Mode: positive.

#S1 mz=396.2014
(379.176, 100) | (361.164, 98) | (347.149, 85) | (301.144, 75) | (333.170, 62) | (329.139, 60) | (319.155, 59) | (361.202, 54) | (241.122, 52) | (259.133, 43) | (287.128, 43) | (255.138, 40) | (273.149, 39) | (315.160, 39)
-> C20H30NO7+; most likely C20H26O7 as [M+NH4]+. No structure assigned. Confidence 0.95. Retention time: 473 s.
Peaks: 255.138 C17H19O2+ | 259.133 C16H19O3+ | 273.149 C17H21O3+ | 287.128 C17H19O4+ | 301.144 C18H21O4+ (loss of C2H9NO3) | 315.160 C19H23O4+ (loss of CH7NO3) | 319.155 C18H23O5+ (loss of C2H7NO2) | 329.139 C19H21O5+ (loss of CH9NO2) | 333.170 C19H25O5+ (loss of CH5NO2) | 347.149 C19H23O6+ (loss of CH7NO) | 361.164 C20H25O6+ (loss of H2O + NH3) | 379.176 C20H27O7+ (loss of NH3)

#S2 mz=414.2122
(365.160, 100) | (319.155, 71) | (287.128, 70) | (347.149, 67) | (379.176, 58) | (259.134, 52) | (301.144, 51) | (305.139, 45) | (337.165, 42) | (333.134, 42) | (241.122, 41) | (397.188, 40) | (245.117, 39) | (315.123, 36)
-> C20H32NO8+; most likely C20H28O8 as [M+NH4]+. No structure assigned. Confidence 0.98. Retention time: 472 s.
Peaks: 287.128 C17H19O4+ | 301.144 C18H21O4+ | 305.139 C17H21O5+ | 315.123 C18H19O5+ (loss of C2H13NO3) | 319.155 C18H23O5+ (loss of C2H9NO3) | 333.134 C18H21O6+ (loss of C2H11NO2) | 337.165 C18H25O6+ (loss of C2H7NO2) | 347.149 C19H23O6+ (loss of CH9NO2) | 365.160 C19H25O7+ (loss of CH7NO) | 379.176 C20H27O7+ (loss of H2O + NH3) | 397.188 C20H29O8+ (loss of NH3)

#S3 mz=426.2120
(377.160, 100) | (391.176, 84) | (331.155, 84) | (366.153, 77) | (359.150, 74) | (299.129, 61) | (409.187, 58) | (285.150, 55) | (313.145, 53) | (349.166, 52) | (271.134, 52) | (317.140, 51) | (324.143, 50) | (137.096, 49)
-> C21H32NO8+; most likely C21H28O8 as [M+NH4]+. No structure assigned. Confidence 0.93. Retention time: 468 s.
Peaks: 137.096 C9H13O+ | 285.150 C18H21O3+ | 299.129 C18H19O4+ | 313.145 C19H21O4+ | 317.140 C18H21O5+ | 331.155 C19H23O5+ (loss of C2H9NO3) | 349.166 C19H25O6+ (loss of C2H7NO2) | 359.150 C20H23O6+ (loss of CH9NO2) | 377.160 C20H25O7+ (loss of CH7NO) | 391.176 C21H27O7+ (loss of H2O + NH3) | 409.187 C21H29O8+ (loss of NH3)

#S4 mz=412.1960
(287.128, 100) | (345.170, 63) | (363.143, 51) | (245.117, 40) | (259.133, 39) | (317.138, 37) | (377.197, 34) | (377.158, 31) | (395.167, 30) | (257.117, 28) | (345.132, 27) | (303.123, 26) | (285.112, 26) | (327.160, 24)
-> C20H30NO8+; most likely C20H26O8 as [M+NH4]+. No structure assigned. Confidence 0.95. Retention time: 470 s.
Peaks: 245.117 C15H17O3+ | 259.133 C16H19O3+ | 285.112 C17H17O4+ | 287.128 C17H19O4+ | 303.123 C17H19O5+ | 317.138 C18H21O5+ (loss of C2H9NO3) | 363.143 C19H23O7+ (loss of CH7NO)

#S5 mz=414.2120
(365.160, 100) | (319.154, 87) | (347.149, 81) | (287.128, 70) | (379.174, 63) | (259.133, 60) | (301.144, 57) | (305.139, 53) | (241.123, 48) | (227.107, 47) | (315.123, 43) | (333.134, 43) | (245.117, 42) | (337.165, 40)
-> C20H32NO8+; most likely C20H28O8 as [M+NH4]+. No structure assigned. Confidence 0.97. Retention time: 478 s.
Peaks: 227.107 C15H15O2+ | 287.128 C17H19O4+ | 301.144 C18H21O4+ | 305.139 C17H21O5+ | 315.123 C18H19O5+ (loss of C2H13NO3) | 319.154 C18H23O5+ (loss of C2H9NO3) | 333.134 C18H21O6+ (loss of C2H11NO2) | 337.165 C18H25O6+ (loss of C2H7NO2) | 347.149 C19H23O6+ (loss of CH9NO2) | 365.160 C19H25O7+ (loss of CH7NO)

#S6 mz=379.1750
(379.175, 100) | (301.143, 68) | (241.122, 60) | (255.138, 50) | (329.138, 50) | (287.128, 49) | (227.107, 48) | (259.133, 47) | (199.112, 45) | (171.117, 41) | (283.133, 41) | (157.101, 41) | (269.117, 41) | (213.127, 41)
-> Ion formula C20H27O7+; adduct and structure open. Confidence 1.00. Retention time: 466 s.
Peaks: 157.101 C12H13+ | 171.117 C13H15+ | 199.112 C14H15O+ | 213.127 C15H17O+ | 227.107 C15H15O2+ | 241.122 C16H17O2+ | 255.138 C17H19O2+ | 259.133 C16H19O3+ | 269.117 C17H17O3+ | 283.133 C18H19O3+ (loss of C2H8O4) | 287.128 C17H19O4+ (loss of C3H8O3) | 301.143 C18H21O4+ (loss of C2H6O3) | 329.138 C19H21O5+ (loss of CH6O2) | 379.175 C20H27O7+ (precursor)

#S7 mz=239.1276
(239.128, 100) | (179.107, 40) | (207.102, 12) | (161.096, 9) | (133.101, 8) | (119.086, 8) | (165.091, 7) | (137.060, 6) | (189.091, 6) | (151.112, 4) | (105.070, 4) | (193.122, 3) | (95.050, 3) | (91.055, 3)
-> C13H19O4+; most likely C13H18O4 as [M+H]+. No structure assigned. Confidence 0.94. Retention time: 475 s.
Peaks: 91.055 C7H7+ | 95.050 C6H7O+ | 105.070 C8H9+ | 119.086 C9H11+ | 133.101 C10H13+ | 137.060 C8H9O2+ | 151.112 C10H15O+ (loss of C3H4O3) | 161.096 C11H13O+ (loss of C2H6O3) | 165.091 C10H13O2+ (loss of C3H6O2) | 179.107 C11H15O2+ (loss of C2H4O2) | 189.091 C12H13O2+ (loss of CH6O2) | 193.122 C12H17O2+ (loss of CH2O2) | 207.102 C12H15O3+ (loss of CH4O) | 239.128 C13H19O4+ (precursor)

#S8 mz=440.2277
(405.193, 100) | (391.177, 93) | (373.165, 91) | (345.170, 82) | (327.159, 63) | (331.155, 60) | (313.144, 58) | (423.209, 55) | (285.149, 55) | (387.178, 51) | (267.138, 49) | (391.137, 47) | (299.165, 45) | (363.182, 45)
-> C22H34NO8+; most likely C22H30O8 as [M+NH4]+. No structure assigned. Confidence 0.96. Retention time: 476 s.
Peaks: 299.165 C19H23O3+ | 313.144 C19H21O4+ | 327.159 C20H23O4+ | 331.155 C19H23O5+ | 345.170 C20H25O5+ (loss of C2H9NO3) | 363.182 C20H27O6+ (loss of C2H7NO2) | 373.165 C21H25O6+ (loss of CH9NO2) | 391.177 C21H27O7+ (loss of CH7NO) | 405.193 C22H29O7+ (loss of H2O + NH3)

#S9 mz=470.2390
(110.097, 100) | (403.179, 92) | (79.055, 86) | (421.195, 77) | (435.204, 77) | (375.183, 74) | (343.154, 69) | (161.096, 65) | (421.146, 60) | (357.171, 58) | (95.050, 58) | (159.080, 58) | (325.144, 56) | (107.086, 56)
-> Ion formula C23H36NO9+; adduct and structure open. Confidence 0.99. Retention time: 479 s.
Peaks: 79.055 C6H7+ | 95.050 C6H7O+ | 107.086 C8H11+ | 159.080 C11H11O+ | 161.096 C11H13O+ | 325.144 C20H21O4+ | 343.154 C20H23O5+ | 357.171 C21H25O5+

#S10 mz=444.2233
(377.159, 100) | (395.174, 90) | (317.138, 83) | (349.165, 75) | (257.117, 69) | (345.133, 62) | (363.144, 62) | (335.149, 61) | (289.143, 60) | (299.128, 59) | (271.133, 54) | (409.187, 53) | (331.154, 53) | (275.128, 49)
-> C21H34NO9+; most likely C21H30O9 as [M+NH4]+. No structure assigned. Confidence 0.95. Retention time: 476 s.
Peaks: 299.128 C18H19O4+ | 317.138 C18H21O5+ | 331.154 C19H23O5+ | 335.149 C18H23O6+ | 345.133 C19H21O6+ (loss of C2H13NO3) | 349.165 C19H25O6+ (loss of C2H9NO3) | 363.144 C19H23O7+ (loss of C2H11NO2) | 377.159 C20H25O7+ (loss of CH9NO2) | 409.187 C21H29O8+ (loss of H2O + NH3)

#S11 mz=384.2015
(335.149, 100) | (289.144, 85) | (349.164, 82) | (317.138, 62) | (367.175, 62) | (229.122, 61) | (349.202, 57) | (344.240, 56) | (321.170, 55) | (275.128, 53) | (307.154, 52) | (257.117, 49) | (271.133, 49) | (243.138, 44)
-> C19H30NO7+; most likely C19H26O7 as [M+NH4]+. No structure assigned. Confidence 0.95. Retention time: 477 s.
Peaks: 243.138 C16H19O2+ | 257.117 C16H17O3+ | 271.133 C17H19O3+ | 275.128 C16H19O4+ | 289.144 C17H21O4+ (loss of C2H9NO3) | 307.154 C17H23O5+ (loss of C2H7NO2) | 317.138 C18H21O5+ (loss of CH9NO2) | 321.170 C18H25O5+ (loss of CH5NO2) | 335.149 C18H23O6+ (loss of CH7NO) | 367.175 C19H27O7+ (loss of NH3)

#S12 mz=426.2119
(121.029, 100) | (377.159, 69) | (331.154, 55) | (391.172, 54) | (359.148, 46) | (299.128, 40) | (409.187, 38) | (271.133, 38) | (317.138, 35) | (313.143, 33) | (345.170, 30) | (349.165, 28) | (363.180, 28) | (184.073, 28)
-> C21H32NO8+; most likely C21H28O8 as [M+NH4]+. No structure assigned. Confidence 0.94. Retention time: 474 s.
Peaks: 121.029 C7H5O2+ | 184.073 C9H12O4+• | 299.128 C18H19O4+ | 313.143 C19H21O4+ | 317.138 C18H21O5+ | 331.154 C19H23O5+ (loss of C2H9NO3) | 345.170 C20H25O5+ (loss of CH7NO3) | 349.165 C19H25O6+ (loss of C2H7NO2) | 363.180 C20H27O6+ (loss of CH5NO2) | 377.159 C20H25O7+ (loss of CH7NO) | 409.187 C21H29O8+ (loss of NH3)

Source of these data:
Source given for the study: environmental samples
Instrument: Q Exactive
Study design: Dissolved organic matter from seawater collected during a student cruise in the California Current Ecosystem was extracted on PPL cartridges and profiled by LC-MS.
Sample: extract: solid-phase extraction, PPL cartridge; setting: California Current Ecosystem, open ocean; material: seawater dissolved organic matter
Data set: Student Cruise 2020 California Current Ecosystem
